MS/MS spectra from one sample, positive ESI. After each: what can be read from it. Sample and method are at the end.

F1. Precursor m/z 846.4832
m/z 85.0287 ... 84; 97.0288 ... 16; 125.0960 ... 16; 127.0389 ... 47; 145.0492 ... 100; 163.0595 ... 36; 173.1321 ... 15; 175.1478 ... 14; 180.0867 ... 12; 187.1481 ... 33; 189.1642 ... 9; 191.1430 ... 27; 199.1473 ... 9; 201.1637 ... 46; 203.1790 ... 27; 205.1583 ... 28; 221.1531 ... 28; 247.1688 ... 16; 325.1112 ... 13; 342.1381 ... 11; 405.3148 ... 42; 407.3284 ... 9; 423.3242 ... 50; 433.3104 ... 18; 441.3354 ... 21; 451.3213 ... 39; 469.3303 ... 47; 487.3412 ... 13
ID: Likely formula C42H68O16 ([M+NH4]+, ion C42H72NO16+). Class: Prenol lipids. RT 280 s.
Assigned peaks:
  m/z 487.3412 C30H47O5+
  m/z 469.3303 C30H45O4+
  m/z 451.3213 C30H43O3+
  m/z 441.3354 C29H45O3+
  m/z 433.3104 C30H41O2+
  m/z 423.3242 C29H43O2+
  m/z 407.3284 C29H43O+
  m/z 405.3148 C29H41O+
  m/z 342.1381 C12H24NO10+
  m/z 325.1112 C12H21O10+
  m/z 247.1688 C16H23O2+
  m/z 221.1531 C14H21O2+
  m/z 205.1583 C14H21O+
  m/z 203.1790 C15H23+
  m/z 201.1637 C15H21+
  m/z 199.1473 C15H19+
  m/z 191.1430 C13H19O+
  m/z 189.1642 C14H21+
  m/z 187.1481 C14H19+
  m/z 180.0867 C6H14NO5+
  m/z 175.1478 C13H19+
  m/z 173.1321 C13H17+
  m/z 163.0595 C6H11O5+
  m/z 145.0492 C6H9O4+
  m/z 127.0389 C6H7O3+
  m/z 125.0960 C8H13O+
  m/z 97.0288 C5H5O2+
  m/z 85.0287 C4H5O2+

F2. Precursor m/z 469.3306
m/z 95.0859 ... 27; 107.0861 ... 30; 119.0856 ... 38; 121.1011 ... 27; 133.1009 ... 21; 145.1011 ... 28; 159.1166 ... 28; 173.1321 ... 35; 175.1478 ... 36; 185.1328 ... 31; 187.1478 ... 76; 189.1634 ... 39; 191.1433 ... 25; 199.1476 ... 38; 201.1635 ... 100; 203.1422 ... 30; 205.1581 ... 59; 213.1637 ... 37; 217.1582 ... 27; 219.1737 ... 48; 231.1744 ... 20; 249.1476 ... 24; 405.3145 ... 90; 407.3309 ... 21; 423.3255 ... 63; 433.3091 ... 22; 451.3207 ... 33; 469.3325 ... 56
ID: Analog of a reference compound (C=C(C)C1CCC2(C(=O)O)CCC3(C)C(CCC4C5(C)CCC(=O)C(C)(C)C5C(O)CC43C)C12); mass difference -2.0157, -H2. That gives C30H44O4 ([M+H]+). Treat the relationship as a lead only. Possibly an in-source product of F1. RT 281 s.
Assigned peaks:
  m/z 469.3325 C30H45O4+ (precursor)
  m/z 451.3207 C30H43O3+ (loss of H2O)
  m/z 433.3091 C30H41O2+ (loss of 2 H2O)
  m/z 407.3309 C29H43O+ (loss of CH2O3)
  m/z 405.3145 C29H41O+ (loss of CH2O2 + H2O)
  m/z 231.1744 C16H23O+
  m/z 219.1737 C15H23O+
  m/z 217.1582 C15H21O+
  m/z 213.1637 C16H21+
  m/z 205.1581 C14H21O+
  m/z 203.1422 C14H19O+
  m/z 201.1635 C15H21+
  m/z 199.1476 C15H19+
  m/z 191.1433 C13H19O+
  m/z 189.1634 C14H21+
  m/z 187.1478 C14H19+
  m/z 185.1328 C14H17+
  m/z 175.1478 C13H19+
  m/z 173.1321 C13H17+
  m/z 159.1166 C12H15+
  m/z 145.1011 C11H13+
  m/z 133.1009 C10H13+
  m/z 121.1011 C9H13+
  m/z 119.0856 C9H11+
  m/z 107.0861 C8H11+
  m/z 95.0859 C7H11+

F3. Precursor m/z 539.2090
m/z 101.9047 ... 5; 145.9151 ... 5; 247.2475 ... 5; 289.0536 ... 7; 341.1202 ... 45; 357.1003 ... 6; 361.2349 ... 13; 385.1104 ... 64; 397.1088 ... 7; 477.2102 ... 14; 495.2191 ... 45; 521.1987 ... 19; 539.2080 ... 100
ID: Likely formula C24H36O12 ([M+Na]+, ion C24H36NaO12+). RT 282 s.
Assigned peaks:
  m/z 539.2080 C24H36NaO12+ (precursor)
  m/z 521.1987 C24H34NaO11+ (loss of H2O)
  m/z 495.2191 C23H36NaO10+ (loss of CO2)
  m/z 477.2102 C23H34NaO9+ (loss of CH2O3)
  m/z 397.1088 C16H22NaO10+ (loss of C8H14O2)
  m/z 385.1104 C15H22NaO10+ (loss of C9H14O2)
  m/z 361.2349 C20H34NaO4+ (loss of C4H2O8)
  m/z 357.1003 C10H22NaO12+ (loss of C14H14)
  m/z 341.1202 C14H22NaO8+ (loss of C10H14O4)

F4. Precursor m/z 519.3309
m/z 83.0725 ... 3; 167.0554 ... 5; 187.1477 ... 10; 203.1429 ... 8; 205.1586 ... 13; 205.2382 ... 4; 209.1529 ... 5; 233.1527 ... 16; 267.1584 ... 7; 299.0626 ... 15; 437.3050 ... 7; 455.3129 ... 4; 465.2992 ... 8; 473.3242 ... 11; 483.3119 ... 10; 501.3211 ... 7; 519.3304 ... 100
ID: The ion is C30H47O7+. RT 271 s.
Assigned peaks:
  m/z 519.3304 C30H47O7+ (precursor)
  m/z 501.3211 C30H45O6+ (loss of H2O)
  m/z 483.3119 C30H43O5+ (loss of 2 H2O)
  m/z 473.3242 C29H45O5+ (loss of CH2O2)
  m/z 465.2992 C30H41O4+ (loss of 3 H2O)
  m/z 455.3129 C29H43O4+ (loss of CH2O2 + H2O)
  m/z 437.3050 C29H41O3+ (loss of CH6O4)
  m/z 267.1584 C15H23O4+
  m/z 233.1527 C15H21O2+
  m/z 209.1529 C13H21O2+
  m/z 205.1586 C14H21O+
  m/z 203.1429 C14H19O+
  m/z 187.1477 C14H19+
  m/z 167.0554 C5H11O6+

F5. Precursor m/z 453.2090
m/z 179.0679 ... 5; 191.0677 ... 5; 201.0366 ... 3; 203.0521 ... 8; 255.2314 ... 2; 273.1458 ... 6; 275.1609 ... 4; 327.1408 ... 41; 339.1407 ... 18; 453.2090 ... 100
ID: Likely formula C21H34O9 ([M+Na]+, ion C21H34NaO9+). RT 272 s.
Assigned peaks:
  m/z 453.2090 C21H34NaO9+ (precursor)
  m/z 339.1407 C15H24NaO7+ (loss of C6H10O2)
  m/z 327.1408 C14H24NaO7+ (loss of C7H10O2)
  m/z 275.1609 C15H24NaO3+ (loss of C6H10O6)
  m/z 273.1458 C15H22NaO3+ (loss of C6H12O6)
  m/z 255.2314 C16H31O2+ (loss of C5H3NaO7)
  m/z 203.0521 C6H12NaO6+
  m/z 201.0366 C6H10NaO6+
  m/z 191.0677 C9H12NaO3+
  m/z 179.0679 C8H12NaO3+

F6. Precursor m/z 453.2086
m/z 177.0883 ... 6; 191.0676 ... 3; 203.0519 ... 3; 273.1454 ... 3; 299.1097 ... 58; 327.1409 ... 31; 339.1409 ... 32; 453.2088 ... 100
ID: Likely formula C21H34O9 ([M+Na]+, ion C21H34NaO9+). RT 270 s.
Assigned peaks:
  m/z 453.2088 C21H34NaO9+ (precursor)
  m/z 339.1409 C15H24NaO7+ (loss of C6H10O2)
  m/z 327.1409 C14H24NaO7+ (loss of C7H10O2)
  m/z 299.1097 C12H20NaO7+ (loss of C9H14O2)
  m/z 273.1454 C15H22NaO3+ (loss of C6H12O6)
  m/z 203.0519 C6H12NaO6+
  m/z 191.0676 C9H12NaO3+
  m/z 177.0883 C9H14NaO2+

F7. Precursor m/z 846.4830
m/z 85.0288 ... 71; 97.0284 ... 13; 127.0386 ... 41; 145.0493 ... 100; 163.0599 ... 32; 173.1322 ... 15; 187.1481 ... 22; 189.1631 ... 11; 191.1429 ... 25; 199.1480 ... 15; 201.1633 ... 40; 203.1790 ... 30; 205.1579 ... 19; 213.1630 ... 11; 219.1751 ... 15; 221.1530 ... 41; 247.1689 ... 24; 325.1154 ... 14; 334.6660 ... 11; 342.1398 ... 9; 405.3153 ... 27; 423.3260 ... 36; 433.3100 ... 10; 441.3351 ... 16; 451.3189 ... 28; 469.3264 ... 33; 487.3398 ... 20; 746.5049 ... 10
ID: The ion is C42H72NO16+. Class: Prenol lipids. RT 279 s.
Assigned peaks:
  m/z 746.5049 C39H72NO12+ (loss of C3O4)
  m/z 487.3398 C30H47O5+
  m/z 451.3189 C30H43O3+
  m/z 441.3351 C29H45O3+
  m/z 433.3100 C30H41O2+
  m/z 423.3260 C29H43O2+
  m/z 405.3153 C29H41O+
  m/z 342.1398 C12H24NO10+
  m/z 325.1154 C15H19NO7+•
  m/z 247.1689 C16H23O2+
  m/z 221.1530 C14H21O2+
  m/z 219.1751 C15H23O+
  m/z 213.1630 C16H21+
  m/z 205.1579 C14H21O+
  m/z 203.1790 C15H23+
  m/z 201.1633 C15H21+
  m/z 199.1480 C15H19+
  m/z 191.1429 C13H19O+
  m/z 189.1631 C14H21+
  m/z 187.1481 C14H19+
  m/z 173.1322 C13H17+
  m/z 163.0599 C6H11O5+
  m/z 145.0493 C6H9O4+
  m/z 127.0386 C6H7O3+
  m/z 97.0284 C5H5O2+
  m/z 85.0288 C4H5O2+

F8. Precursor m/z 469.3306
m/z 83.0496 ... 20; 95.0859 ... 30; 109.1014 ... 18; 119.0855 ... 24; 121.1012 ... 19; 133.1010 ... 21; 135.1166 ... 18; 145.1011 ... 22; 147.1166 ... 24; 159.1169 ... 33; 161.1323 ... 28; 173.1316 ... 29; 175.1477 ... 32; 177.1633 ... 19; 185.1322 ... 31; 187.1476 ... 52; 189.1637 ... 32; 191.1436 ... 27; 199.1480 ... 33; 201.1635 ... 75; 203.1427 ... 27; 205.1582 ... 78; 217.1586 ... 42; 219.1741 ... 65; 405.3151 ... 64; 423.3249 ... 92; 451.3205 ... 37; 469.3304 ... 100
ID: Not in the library, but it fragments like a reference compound (C=C(C)C1CCC2(C(=O)O)CCC3(C)C(CCC4C5(C)CCC(=O)C(C)(C)C5C(O)CC43C)C12) offset by -2.0157 = -H2. Formula C30H44O4, [M+H]+. Treat the relationship as a lead only. RT 271 s.
Assigned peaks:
  m/z 469.3304 C30H45O4+ (precursor)
  m/z 451.3205 C30H43O3+ (loss of H2O)
  m/z 405.3151 C29H41O+ (loss of CH2O2 + H2O)
  m/z 219.1741 C15H23O+
  m/z 217.1586 C15H21O+
  m/z 205.1582 C14H21O+
  m/z 203.1427 C14H19O+
  m/z 201.1635 C15H21+
  m/z 199.1480 C15H19+
  m/z 191.1436 C13H19O+
  m/z 189.1637 C14H21+
  m/z 187.1476 C14H19+
  m/z 185.1322 C14H17+
  m/z 177.1633 C13H21+
  m/z 175.1477 C13H19+
  m/z 173.1316 C13H17+
  m/z 161.1323 C12H17+
  m/z 159.1169 C12H15+
  m/z 147.1166 C11H15+
  m/z 145.1011 C11H13+
  m/z 135.1166 C10H15+
  m/z 133.1010 C10H13+
  m/z 121.1012 C9H13+
  m/z 119.0855 C9H11+
  m/z 109.1014 C8H13+
  m/z 95.0859 C7H11+

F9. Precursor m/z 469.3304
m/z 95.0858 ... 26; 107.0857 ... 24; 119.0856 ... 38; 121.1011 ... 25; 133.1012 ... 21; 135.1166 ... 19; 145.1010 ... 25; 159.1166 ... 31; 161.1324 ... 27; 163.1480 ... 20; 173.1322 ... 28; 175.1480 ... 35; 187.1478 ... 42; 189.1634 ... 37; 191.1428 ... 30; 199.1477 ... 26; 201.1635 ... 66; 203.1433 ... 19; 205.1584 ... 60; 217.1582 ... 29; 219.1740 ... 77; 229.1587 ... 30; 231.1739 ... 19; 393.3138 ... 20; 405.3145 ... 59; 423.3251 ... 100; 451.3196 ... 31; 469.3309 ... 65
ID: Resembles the [M+H]+ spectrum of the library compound (C=C(C)C1CCC2(C(=O)O)CCC3(C)C(CCC4C5(C)CCC(=O)C(C)(C)C5C(O)CC43C)C12, m/z 471.3469); the precursor differs by -H2. Ion C30H45O4+, neutral C30H44O4. The formula is firmer than the structure. RT 270 s.
Assigned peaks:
  m/z 469.3309 C30H45O4+ (precursor)
  m/z 451.3196 C30H43O3+ (loss of H2O)
  m/z 405.3145 C29H41O+ (loss of CH2O2 + H2O)
  m/z 231.1739 C16H23O+
  m/z 229.1587 C16H21O+
  m/z 219.1740 C15H23O+
  m/z 217.1582 C15H21O+
  m/z 205.1584 C14H21O+
  m/z 203.1433 C14H19O+
  m/z 201.1635 C15H21+
  m/z 199.1477 C15H19+
  m/z 191.1428 C13H19O+
  m/z 189.1634 C14H21+
  m/z 187.1478 C14H19+
  m/z 175.1480 C13H19+
  m/z 173.1322 C13H17+
  m/z 163.1480 C12H19+
  m/z 161.1324 C12H17+
  m/z 159.1166 C12H15+
  m/z 145.1010 C11H13+
  m/z 135.1166 C10H15+
  m/z 133.1012 C10H13+
  m/z 121.1011 C9H13+
  m/z 119.0856 C9H11+
  m/z 107.0857 C8H11+
  m/z 95.0858 C7H11+

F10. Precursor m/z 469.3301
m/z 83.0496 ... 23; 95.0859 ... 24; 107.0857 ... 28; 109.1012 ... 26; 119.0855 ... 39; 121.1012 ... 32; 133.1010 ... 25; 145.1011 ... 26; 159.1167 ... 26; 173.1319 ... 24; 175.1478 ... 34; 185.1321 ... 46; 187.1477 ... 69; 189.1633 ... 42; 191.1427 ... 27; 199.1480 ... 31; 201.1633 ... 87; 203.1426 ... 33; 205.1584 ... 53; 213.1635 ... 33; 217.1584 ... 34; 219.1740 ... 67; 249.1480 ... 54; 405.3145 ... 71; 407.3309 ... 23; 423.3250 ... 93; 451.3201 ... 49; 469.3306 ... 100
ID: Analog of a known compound (C=C(C)C1CCC2(C(=O)O)CCC3(C)C(CCC4C5(C)CCC(=O)C(C)(C)C5C(O)CC43C)C12); mass difference -2.0157, -H2. Likely C30H44O4, observed as [M+H]+. Treat the relationship as a lead only. May be an in-source fragment of F7. RT 282 s.
Assigned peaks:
  m/z 469.3306 C30H45O4+ (precursor)
  m/z 451.3201 C30H43O3+ (loss of H2O)
  m/z 407.3309 C29H43O+ (loss of CH2O3)
  m/z 405.3145 C29H41O+ (loss of CH2O2 + H2O)
  m/z 219.1740 C15H23O+
  m/z 217.1584 C15H21O+
  m/z 213.1635 C16H21+
  m/z 205.1584 C14H21O+
  m/z 203.1426 C14H19O+
  m/z 201.1633 C15H21+
  m/z 199.1480 C15H19+
  m/z 191.1427 C13H19O+
  m/z 189.1633 C14H21+
  m/z 187.1477 C14H19+
  m/z 185.1321 C14H17+
  m/z 175.1478 C13H19+
  m/z 173.1319 C13H17+
  m/z 159.1167 C12H15+
  m/z 145.1011 C11H13+
  m/z 133.1010 C10H13+
  m/z 121.1012 C9H13+
  m/z 119.0855 C9H11+
  m/z 109.1012 C8H13+
  m/z 107.0857 C8H11+
  m/z 95.0859 C7H11+

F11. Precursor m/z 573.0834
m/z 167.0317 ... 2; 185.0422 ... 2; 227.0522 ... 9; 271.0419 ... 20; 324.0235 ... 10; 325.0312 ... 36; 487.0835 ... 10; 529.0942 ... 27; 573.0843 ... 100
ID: Formula C24H22O15, ion [M+Na]+. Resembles Quercetin 3-O-malonylglucoside (O=C(O)CC(=O)OCC1OC(Oc2c(-c3ccc(O)c(O)c3)oc3cc(O)cc(O)c3c2=O)C(O)C(O)C1O) but not peak for peak; possibly an isomer. Belongs to Phenylpropanoids and polyketides > Flavonoids. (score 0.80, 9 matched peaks). RT 282 s.
Assigned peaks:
  m/z 573.0843 C24H22NaO15+ (precursor)
  m/z 529.0942 C23H22NaO13+ (loss of CO2)
  m/z 487.0835 C21H20NaO12+ (loss of C3H2O3)
  m/z 325.0312 C15H10NaO7+
  m/z 324.0235 C15H9NaO7+•
  m/z 271.0419 C9H12NaO8+
  m/z 227.0522 C8H12NaO6+
  m/z 185.0422 C6H10NaO5+
  m/z 167.0317 C6H8NaO4+

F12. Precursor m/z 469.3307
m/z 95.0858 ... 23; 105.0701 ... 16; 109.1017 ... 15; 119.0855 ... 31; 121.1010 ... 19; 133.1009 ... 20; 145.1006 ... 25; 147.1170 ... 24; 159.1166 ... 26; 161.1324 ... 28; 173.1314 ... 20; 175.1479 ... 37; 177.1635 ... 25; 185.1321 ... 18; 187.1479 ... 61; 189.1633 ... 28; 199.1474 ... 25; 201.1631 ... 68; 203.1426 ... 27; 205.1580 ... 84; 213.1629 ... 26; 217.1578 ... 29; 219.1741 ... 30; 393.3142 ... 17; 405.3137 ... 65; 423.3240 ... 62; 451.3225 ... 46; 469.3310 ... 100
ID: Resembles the [M+H]+ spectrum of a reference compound (C=C(C)C1CCC2(C(=O)O)CCC3(C)C(CCC4C5(C)CCC(=O)C(C)(C)C5C(O)CC43C)C12, m/z 471.3469); the precursor differs by -H2. Likely C30H44O4, observed as [M+H]+. The scaffold is a hypothesis. RT 272 s.
Assigned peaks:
  m/z 469.3310 C30H45O4+ (precursor)
  m/z 451.3225 C30H43O3+ (loss of H2O)
  m/z 405.3137 C29H41O+ (loss of CH2O2 + H2O)
  m/z 219.1741 C15H23O+
  m/z 217.1578 C15H21O+
  m/z 213.1629 C16H21+
  m/z 205.1580 C14H21O+
  m/z 203.1426 C14H19O+
  m/z 201.1631 C15H21+
  m/z 199.1474 C15H19+
  m/z 189.1633 C14H21+
  m/z 187.1479 C14H19+
  m/z 185.1321 C14H17+
  m/z 177.1635 C13H21+
  m/z 175.1479 C13H19+
  m/z 173.1314 C13H17+
  m/z 161.1324 C12H17+
  m/z 159.1166 C12H15+
  m/z 147.1170 C11H15+
  m/z 145.1006 C11H13+
  m/z 133.1009 C10H13+
  m/z 121.1010 C9H13+
  m/z 119.0855 C9H11+
  m/z 109.1017 C8H13+
  m/z 105.0701 C8H9+
  m/z 95.0858 C7H11+

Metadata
Organism or sample type: Thymus praecox
Acquired on: Orbitrap Fusion
Setting: botanical garden, adult live plants
Material: flower
Title: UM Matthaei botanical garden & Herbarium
Keywords: Plant peptides
